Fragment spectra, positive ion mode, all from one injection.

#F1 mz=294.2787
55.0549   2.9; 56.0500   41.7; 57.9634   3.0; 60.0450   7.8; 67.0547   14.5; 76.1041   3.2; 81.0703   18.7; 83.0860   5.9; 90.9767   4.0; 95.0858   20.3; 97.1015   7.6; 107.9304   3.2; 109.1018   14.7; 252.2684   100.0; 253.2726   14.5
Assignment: Best ion formula, uncertain: C19H36NO+. Estimated probability 0.77. RT = 407 s.
Peaks:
- m/z 56.0500 C3H6N+
- m/z 60.0450 C2H6NO+
- m/z 67.0547 C5H7+
- m/z 81.0703 C6H9+
- m/z 83.0860 C6H11+
- m/z 95.0858 C7H11+
- m/z 97.1015 C7H13+
- m/z 109.1018 C8H13+
- m/z 252.2684 C17H34N+ (C2H2O lost)
Structure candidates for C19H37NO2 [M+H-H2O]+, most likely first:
- CCCCCCCCCCCCC=CC(O)C(C)NC(C)=O (in silico): 0.10
- CCCCCCCCCCCCCC=CC(O)CNC(C)=O (in silico): 0.04
- not listed: 0.86

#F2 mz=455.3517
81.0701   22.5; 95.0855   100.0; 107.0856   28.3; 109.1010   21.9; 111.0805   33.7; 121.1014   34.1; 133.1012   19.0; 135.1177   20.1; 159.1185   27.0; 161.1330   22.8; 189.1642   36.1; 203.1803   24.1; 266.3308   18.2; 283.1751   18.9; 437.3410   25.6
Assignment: The ion is C30H47O3+. Class: Prenol lipids. Estimated probability 1.00. RT = 413 s.
Peaks:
- m/z 81.0701 C6H9+
- m/z 95.0855 C7H11+
- m/z 107.0856 C8H11+
- m/z 109.1010 C8H13+
- m/z 111.0805 C7H11O+
- m/z 121.1014 C9H13+
- m/z 133.1012 C10H13+
- m/z 135.1177 C10H15+
- m/z 161.1330 C12H17+
- m/z 189.1642 C14H21+
- m/z 203.1803 C15H23+
- m/z 437.3410 C30H45O2+ (H2O lost)
Structure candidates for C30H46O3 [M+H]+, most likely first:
- Ganoderic Acid Y, CC(=CCCC(C)C1CCC2(C)C3=CCC4C(C)(CCC(O)C4(C)C)C3=CCC12C)C(=O)O: 0.19
- Mangiferonic acid, CC(=CCCC(C)C1CCC2(C)C3CCC4C(C)(C)C(=O)CCC45CC35CCC12C)C(=O)O: 0.05
- not listed: 0.76

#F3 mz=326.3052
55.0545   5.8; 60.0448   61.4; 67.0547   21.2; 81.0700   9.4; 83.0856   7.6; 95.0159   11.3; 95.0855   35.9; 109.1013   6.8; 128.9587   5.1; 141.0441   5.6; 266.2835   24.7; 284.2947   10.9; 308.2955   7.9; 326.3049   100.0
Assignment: The ion is C20H40NO2+. Estimated probability 1.00. RT = 416 s.
Peaks:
- m/z 55.0545 C4H7+
- m/z 60.0448 C2H6NO+
- m/z 67.0547 C5H7+
- m/z 81.0700 C6H9+
- m/z 83.0856 C6H11+
- m/z 95.0855 C7H11+
- m/z 109.1013 C8H13+
- m/z 266.2835 C18H36N+ (C2H4O2 lost)
- m/z 284.2947 C18H38NO+ (C2H2O lost)
- m/z 308.2955 C20H38NO+ (H2O lost)
- m/z 326.3049 C20H40NO2+ (precursor)

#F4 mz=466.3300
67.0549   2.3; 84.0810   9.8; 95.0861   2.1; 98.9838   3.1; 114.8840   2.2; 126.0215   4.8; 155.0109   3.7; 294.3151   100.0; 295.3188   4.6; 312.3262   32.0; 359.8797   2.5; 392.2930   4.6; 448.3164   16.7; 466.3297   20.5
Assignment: Likely formula C23H48NO6P ([M+H]+, ion C23H49NO6P+). Class: Glycerophospholipids. Estimated probability 0.96. RT = 419 s.
Peaks:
- m/z 84.0810 C5H10N+
- m/z 294.3151 C20H40N+
- m/z 312.3262 C20H42NO+
- m/z 392.2930 C20H43NO4P+ (C3H6O2 lost)
- m/z 466.3297 C23H49NO6P+ (precursor)

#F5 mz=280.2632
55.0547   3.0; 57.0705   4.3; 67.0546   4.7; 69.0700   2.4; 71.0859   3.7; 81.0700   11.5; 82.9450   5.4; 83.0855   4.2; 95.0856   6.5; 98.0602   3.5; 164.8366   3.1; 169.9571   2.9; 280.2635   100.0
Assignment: The ion is C18H34NO+. Estimated probability 0.99. RT = 427 s.
Peaks:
- m/z 55.0547 C4H7+
- m/z 57.0705 C4H9+
- m/z 67.0546 C5H7+
- m/z 69.0700 C5H9+
- m/z 71.0859 C5H11+
- m/z 81.0700 C6H9+
- m/z 83.0855 C6H11+
- m/z 95.0856 C7H11+
- m/z 98.0602 C5H8NO+
- m/z 280.2635 C18H34NO+ (precursor)

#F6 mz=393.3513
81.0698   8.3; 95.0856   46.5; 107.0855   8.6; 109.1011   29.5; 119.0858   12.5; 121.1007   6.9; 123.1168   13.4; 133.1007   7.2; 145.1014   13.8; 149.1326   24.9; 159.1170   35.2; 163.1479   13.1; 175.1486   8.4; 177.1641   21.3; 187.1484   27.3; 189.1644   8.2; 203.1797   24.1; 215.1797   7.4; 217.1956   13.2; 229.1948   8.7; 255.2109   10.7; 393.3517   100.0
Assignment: The ion is C29H45+. Estimated probability 1.00. RT = 458 s.
Peaks:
- m/z 81.0698 C6H9+
- m/z 95.0856 C7H11+
- m/z 107.0855 C8H11+
- m/z 109.1011 C8H13+
- m/z 119.0858 C9H11+
- m/z 121.1007 C9H13+
- m/z 123.1168 C9H15+
- m/z 133.1007 C10H13+
- m/z 145.1014 C11H13+
- m/z 149.1326 C11H17+
- m/z 159.1170 C12H15+
- m/z 163.1479 C12H19+
- m/z 175.1486 C13H19+
- m/z 177.1641 C13H21+
- m/z 187.1484 C14H19+
- m/z 189.1644 C14H21+
- m/z 203.1797 C15H23+
- m/z 215.1797 C16H23+
- m/z 217.1956 C16H25+
- m/z 229.1948 C17H25+
- m/z 255.2109 C19H27+
- m/z 393.3517 C29H45+ (precursor)

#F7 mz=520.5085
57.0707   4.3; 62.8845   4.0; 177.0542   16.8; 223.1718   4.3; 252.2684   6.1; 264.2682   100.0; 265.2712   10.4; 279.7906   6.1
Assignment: Lipid: Cer 18:1;O2/16:0 (C34H67NO3, [M+H-H2O]+). RT = 623 s.
Peaks:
- m/z 57.0707 C4H9+
- m/z 252.2684 C17H34N+
- m/z 264.2682 C18H34N+

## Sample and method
Source: Rattus norvegicus
MS platform: Q Exactive
Extract: 50% MeOH
Setting: site MI
Method: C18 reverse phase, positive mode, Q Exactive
Material: cecum
Data set: CMI - SEED - Cecum Metabolomics
Accession: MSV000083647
